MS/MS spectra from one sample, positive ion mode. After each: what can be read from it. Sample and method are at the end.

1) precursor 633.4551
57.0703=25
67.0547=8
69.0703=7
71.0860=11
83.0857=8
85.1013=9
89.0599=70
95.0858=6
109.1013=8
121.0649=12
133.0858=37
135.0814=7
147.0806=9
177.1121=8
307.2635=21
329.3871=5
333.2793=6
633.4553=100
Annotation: Likely formula C32H66O10 ([M+Na]+, ion C32H66NaO10+). Another ion of the same compound would help confirm this. (p = 0.92). Retention time: 7.8 min.
Assigned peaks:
- 57.0703 C4H9+
- 67.0547 C5H7+
- 69.0703 C5H9+
- 71.0860 C5H11+
- 83.0857 C6H11+
- 85.1013 C6H13+
- 89.0599 C4H9O2+
- 95.0858 C7H11+
- 109.1013 C8H13+
- 121.0649 C8H9O+
- 133.0858 C6H13O3+
- 135.0814 C9H11O+
- 147.0806 C10H11O+
- 177.1121 C8H17O4+
- 307.2635 C20H35O2+
- 333.2793 C22H37O2+
- 633.4553 C32H66NaO10+ (precursor)

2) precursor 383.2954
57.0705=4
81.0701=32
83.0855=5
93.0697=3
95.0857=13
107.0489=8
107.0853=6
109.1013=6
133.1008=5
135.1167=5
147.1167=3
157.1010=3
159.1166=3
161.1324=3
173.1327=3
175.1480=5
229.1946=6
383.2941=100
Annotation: Composition C26H39O2+; not identified further. (p = 0.99). Retention time: 7.8 min.
Assigned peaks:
- 57.0705 C4H9+
- 81.0701 C6H9+
- 83.0855 C6H11+
- 93.0697 C7H9+
- 95.0857 C7H11+
- 107.0489 C7H7O+
- 107.0853 C8H11+
- 109.1013 C8H13+
- 133.1008 C10H13+
- 135.1167 C10H15+
- 147.1167 C11H15+
- 157.1010 C12H13+
- 159.1166 C12H15+
- 161.1324 C12H17+
- 173.1327 C13H17+
- 175.1480 C13H19+
- 229.1946 C17H25+
- 383.2941 C26H39O2+ (precursor)

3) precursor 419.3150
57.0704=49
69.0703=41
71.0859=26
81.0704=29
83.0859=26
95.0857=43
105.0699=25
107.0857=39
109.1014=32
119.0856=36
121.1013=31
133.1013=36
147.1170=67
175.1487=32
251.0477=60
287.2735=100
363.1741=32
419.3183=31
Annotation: Composition C26H43O4+; not identified further. (p = 0.99). Retention time: 7.9 min.
Assigned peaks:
- 57.0704 C4H9+
- 69.0703 C5H9+
- 71.0859 C5H11+
- 81.0704 C6H9+
- 83.0859 C6H11+
- 95.0857 C7H11+
- 105.0699 C8H9+
- 107.0857 C8H11+
- 109.1014 C8H13+
- 119.0856 C9H11+
- 133.1013 C10H13+
- 147.1170 C11H15+
- 175.1487 C13H19+
- 287.2735 C21H35+
- 419.3183 C26H43O4+ (precursor)

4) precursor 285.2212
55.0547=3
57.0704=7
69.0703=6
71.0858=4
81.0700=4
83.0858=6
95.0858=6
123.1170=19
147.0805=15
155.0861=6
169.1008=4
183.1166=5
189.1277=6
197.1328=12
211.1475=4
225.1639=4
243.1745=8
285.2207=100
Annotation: Likely formula C20H28O ([M+H]+, ion C20H29O+). (p = 0.80). Retention time: 7.9 min.
Assigned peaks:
- 55.0547 C4H7+
- 57.0704 C4H9+
- 69.0703 C5H9+
- 71.0858 C5H11+
- 81.0700 C6H9+
- 83.0858 C6H11+
- 95.0858 C7H11+
- 123.1170 C9H15+
- 147.0805 C10H11O+
- 155.0861 C12H11+
- 169.1008 C13H13+
- 183.1166 C14H15+
- 189.1277 C13H17O+
- 197.1328 C15H17+
- 211.1475 C16H19+
- 225.1639 C17H21+
- 243.1745 C17H23O+
- 285.2207 C20H29O+ (precursor)
Ranked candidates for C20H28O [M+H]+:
- 0.49 7-Dehydroabietanone, CC(C)c1ccc2c(c1)C(=O)CC1C(C)(C)CCCC21C
- 0.51 none of these

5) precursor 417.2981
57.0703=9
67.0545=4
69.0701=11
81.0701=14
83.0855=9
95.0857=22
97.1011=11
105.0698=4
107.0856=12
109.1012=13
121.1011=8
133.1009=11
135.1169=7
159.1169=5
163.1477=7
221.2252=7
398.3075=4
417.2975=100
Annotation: Likely formula C24H42O4 ([M+Na]+, ion C24H42NaO4+). (p = 0.74). Retention time: 7.9 min.
Assigned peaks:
- 57.0703 C4H9+
- 67.0545 C5H7+
- 69.0701 C5H9+
- 81.0701 C6H9+
- 83.0855 C6H11+
- 95.0857 C7H11+
- 97.1011 C7H13+
- 105.0698 C8H9+
- 107.0856 C8H11+
- 109.1012 C8H13+
- 133.1009 C10H13+
- 135.1169 C10H15+
- 159.1169 C12H15+
- 163.1477 C12H19+
- 417.2975 C24H42NaO4+ (precursor)

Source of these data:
Sample origin: Homo sapiens
Mass spectrometer: Q Exactive
Study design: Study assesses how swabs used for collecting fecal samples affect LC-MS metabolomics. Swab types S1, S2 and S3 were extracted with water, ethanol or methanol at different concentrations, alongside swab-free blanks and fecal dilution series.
Run details: extract: 90% ethanol; method: C18 RP-UHPLC Q Exactive positive; material: feces; swab type: S3
Data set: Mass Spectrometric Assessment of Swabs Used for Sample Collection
Tags: Swab, metabolomics, GNPS, feces
MassIVE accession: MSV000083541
